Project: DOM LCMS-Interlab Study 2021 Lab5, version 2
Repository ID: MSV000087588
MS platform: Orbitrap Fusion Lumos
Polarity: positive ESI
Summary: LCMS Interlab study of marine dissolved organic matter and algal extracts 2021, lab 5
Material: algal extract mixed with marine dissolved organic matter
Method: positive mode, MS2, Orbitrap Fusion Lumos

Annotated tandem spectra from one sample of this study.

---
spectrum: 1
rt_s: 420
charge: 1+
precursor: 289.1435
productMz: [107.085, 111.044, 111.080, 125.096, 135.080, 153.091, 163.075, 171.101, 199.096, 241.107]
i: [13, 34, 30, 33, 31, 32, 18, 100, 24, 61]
ann: ["C8H11+", "C6H7O2+", "C7H11O+", "C8H13O+", "C9H11O+", "C9H13O2+", "C10H11O2+", "C9H15O3+", "C10H15O4+ (C7H6 lost)", null]
Composition C17H21O4+; not identified further.

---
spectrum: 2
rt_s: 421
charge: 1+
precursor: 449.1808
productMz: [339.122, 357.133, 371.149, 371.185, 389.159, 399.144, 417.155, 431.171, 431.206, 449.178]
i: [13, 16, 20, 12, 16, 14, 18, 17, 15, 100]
ann: ["C20H19O5+", "C20H21O6+ (C3H8O3 lost)", "C21H23O6+ (C2H6O3 lost)", "C22H27O5+ (CH2O4 lost)", "C21H25O7+ (C2H4O2 lost)", "C22H23O7+ (CH6O2 lost)", null, null, null, "C23H29O9+ precursor"]
Composition C23H29O9+; not identified further.

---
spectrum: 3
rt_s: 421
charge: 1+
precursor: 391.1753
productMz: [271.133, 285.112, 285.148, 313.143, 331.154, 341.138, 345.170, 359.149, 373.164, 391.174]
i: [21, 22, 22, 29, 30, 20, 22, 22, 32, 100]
ann: ["C17H19O3+", "C17H17O4+", "C18H21O3+", "C19H21O4+ (C2H6O3 lost)", "C19H23O5+ (C2H4O2 lost)", "C20H21O5+ (CH6O2 lost)", "C20H25O5+ (CH2O2 lost)", "C20H23O6+ (CH4O lost)", "C21H25O6+ (H2O lost)", "C21H27O7+ precursor"]
Composition C21H27O7+; not identified further.

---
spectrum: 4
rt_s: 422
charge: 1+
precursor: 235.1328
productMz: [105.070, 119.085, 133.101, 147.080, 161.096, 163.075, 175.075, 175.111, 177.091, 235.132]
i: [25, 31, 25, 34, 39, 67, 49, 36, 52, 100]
ann: ["C8H9+", "C9H11+", "C10H13+", "C10H11O+ (C4H8O2 lost)", "C11H13O+ (C3H6O2 lost)", "C10H11O2+ (C4H8O lost)", "C11H11O2+ (C3H8O lost)", "C12H15O+ (C2H4O2 lost)", "C11H13O2+ (C3H6O lost)", "C14H19O3+ precursor"]
Composition C14H19O3+; not identified further.

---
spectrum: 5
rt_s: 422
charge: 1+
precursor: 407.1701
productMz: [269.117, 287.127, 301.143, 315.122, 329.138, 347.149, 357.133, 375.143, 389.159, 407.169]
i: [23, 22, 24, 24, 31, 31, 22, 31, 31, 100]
ann: ["C17H17O3+", "C17H19O4+", "C18H21O4+", "C18H19O5+ (C3H8O3 lost)", "C19H21O5+ (C2H6O3 lost)", "C19H23O6+ (C2H4O2 lost)", "C20H21O6+ (CH6O2 lost)", "C20H23O7+ (CH4O lost)", "C21H25O7+ (H2O lost)", "C21H27O8+ precursor"]
Likely formula C21H26O8 ([M+H]+, ion C21H27O8+).

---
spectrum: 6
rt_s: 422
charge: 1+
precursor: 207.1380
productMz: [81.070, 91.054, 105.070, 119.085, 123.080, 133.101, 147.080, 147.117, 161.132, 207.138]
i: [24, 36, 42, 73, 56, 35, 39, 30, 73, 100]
ann: ["C6H9+", "C7H7+", "C8H9+", "C9H11+ (C4H8O2 lost)", "C8H11O+ (C5H8O lost)", "C10H13+ (C3H6O2 lost)", "C10H11O+ (C3H8O lost)", "C11H15+ (C2H4O2 lost)", "C12H17+ (CH2O2 lost)", "C13H19O2+ precursor"]
Composition C13H19O2+; not identified further.

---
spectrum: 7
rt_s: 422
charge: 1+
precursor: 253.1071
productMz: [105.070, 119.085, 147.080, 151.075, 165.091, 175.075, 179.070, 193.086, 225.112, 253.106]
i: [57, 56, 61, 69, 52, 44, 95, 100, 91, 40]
ann: ["C8H9+", "C9H11+", "C10H11O+", "C9H11O2+", "C10H13O2+ (C3H4O3 lost)", "C11H11O2+ (C2H6O3 lost)", "C10H11O3+ (C3H6O2 lost)", "C11H13O3+ (C2H4O2 lost)", "C12H17O4+ (CO lost)", "C13H17O5+ precursor"]
Composition C13H17O5+; not identified further.

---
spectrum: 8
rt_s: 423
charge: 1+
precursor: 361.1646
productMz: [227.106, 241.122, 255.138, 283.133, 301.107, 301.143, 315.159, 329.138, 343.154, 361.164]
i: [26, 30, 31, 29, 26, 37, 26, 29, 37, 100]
ann: ["C15H15O2+", "C16H17O2+", "C17H19O2+", "C18H19O3+ (C2H6O3 lost)", "C17H17O5+ (C3H8O lost)", "C18H21O4+ (C2H4O2 lost)", "C19H23O4+ (CH2O2 lost)", "C19H21O5+ (CH4O lost)", "C20H23O5+ (H2O lost)", "C20H25O6+ precursor"]
Composition C20H25O6+; not identified further.

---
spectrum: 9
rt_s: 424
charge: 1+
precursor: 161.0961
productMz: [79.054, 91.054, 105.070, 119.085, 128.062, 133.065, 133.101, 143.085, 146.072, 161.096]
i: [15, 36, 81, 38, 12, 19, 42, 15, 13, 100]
ann: ["C6H7+ (C5H6O lost)", "C7H7+ (C4H6O lost)", "C8H9+ (C3H4O lost)", "C9H11+ (C2H2O lost)", "C10H8+•", "C9H9O+ (C2H4 lost)", "C10H13+ (CO lost)", "C11H11+ (H2O lost)", "C10H10O+•", "C11H13O+ precursor"]
Composition C11H13O+; not identified further. Co-elutes with 4, which gives this ion as a fragment: possibly formed in the source.

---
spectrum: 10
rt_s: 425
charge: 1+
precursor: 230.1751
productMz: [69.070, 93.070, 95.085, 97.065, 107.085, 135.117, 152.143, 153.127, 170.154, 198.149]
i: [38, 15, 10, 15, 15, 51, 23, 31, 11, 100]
ann: ["C5H9+", "C7H9+", "C7H11+", "C6H9O+", "C8H11+", "C10H15+ (C2H9NO3 lost)", "C10H18N+ (C2H6O3 lost)", "C10H17O+ (C2H7NO2 lost)", "C10H20NO+ (C2H4O2 lost)", "C11H20NO2+ (CH4O lost)"]
Likely formula C12H23NO3 ([M+H]+, ion C12H24NO3+). Class: Fatty Acyls.

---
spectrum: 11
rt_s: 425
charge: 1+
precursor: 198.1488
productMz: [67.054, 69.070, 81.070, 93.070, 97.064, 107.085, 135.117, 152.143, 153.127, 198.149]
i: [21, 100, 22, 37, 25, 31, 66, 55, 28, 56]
ann: ["C5H7+", "C5H9+", "C6H9+", "C7H9+", "C6H9O+", "C8H11+ (C3H9NO2 lost)", "C10H15+ (CH5NO2 lost)", "C10H18N+ (CH2O2 lost)", "C10H17O+ (CH3NO lost)", "C11H20NO2+ precursor"]
Composition C11H20NO2+; not identified further.

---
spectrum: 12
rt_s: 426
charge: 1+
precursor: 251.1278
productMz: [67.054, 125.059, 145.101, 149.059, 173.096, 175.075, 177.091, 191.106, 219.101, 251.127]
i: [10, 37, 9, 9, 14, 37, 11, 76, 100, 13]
ann: ["C5H7+", "C7H9O2+", "C11H13+", "C9H9O2+", "C12H13O+ (C2H6O3 lost)", "C11H11O2+ (C3H8O2 lost)", "C11H13O2+ (C3H6O2 lost)", "C12H15O2+ (C2H4O2 lost)", "C13H15O3+ (CH4O lost)", "C14H19O4+ precursor"]
Composition C14H19O4+; not identified further.
